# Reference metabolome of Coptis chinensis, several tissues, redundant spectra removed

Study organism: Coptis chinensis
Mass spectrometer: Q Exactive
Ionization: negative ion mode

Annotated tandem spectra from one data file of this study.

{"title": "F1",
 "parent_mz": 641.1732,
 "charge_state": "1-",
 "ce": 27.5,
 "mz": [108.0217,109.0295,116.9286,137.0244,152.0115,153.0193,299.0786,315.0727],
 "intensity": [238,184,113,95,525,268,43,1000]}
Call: Likely formula C28H34O17 ([M-H]-, ion C28H33O17-). (p = 0.77)

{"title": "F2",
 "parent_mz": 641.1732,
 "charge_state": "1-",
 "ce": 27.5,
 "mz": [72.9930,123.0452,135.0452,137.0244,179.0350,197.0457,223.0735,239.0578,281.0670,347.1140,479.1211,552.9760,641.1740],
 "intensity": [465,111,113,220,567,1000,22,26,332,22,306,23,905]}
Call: Main product ions: 197.0457 C9H9O5-, 179.0350 C9H7O4-. Likely formula C28H34O17 ([M-H]-, ion C28H33O17-). (p = 0.99)

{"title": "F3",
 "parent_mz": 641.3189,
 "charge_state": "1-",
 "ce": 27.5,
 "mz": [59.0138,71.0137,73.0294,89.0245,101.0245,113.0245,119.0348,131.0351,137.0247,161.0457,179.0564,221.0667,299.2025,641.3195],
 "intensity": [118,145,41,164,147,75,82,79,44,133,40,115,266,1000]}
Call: Peaks explained: 299.2025 C20H27O2-, 161.0457 C6H9O5-, 101.0245 C4H5O3-, 89.0245 C3H5O3-, 71.0137 C3H3O2-, 59.0138 C2H3O2-. Likely formula C32H50O13 ([M-H]-, ion C32H49O13-). (p = 0.98).
Possible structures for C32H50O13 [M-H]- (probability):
  Steviolbioside, C=C1CC23CCC4C(C)(C(=O)O)CCCC4(C)C2CCC1(OC1OC(CO)C(O)C(O)C1OC1OC(CO)C(O)C(O)C1O)C3 (0.10)
  C=C1CC2C3CC4C(CCCC4(C)C(=O)O)C2C(C)CC1(OC1OC(CO)C(O)C(O)C1OC1OC(CO)C(O)C(O)C1O)C3 (0.04)
  not listed (0.86)
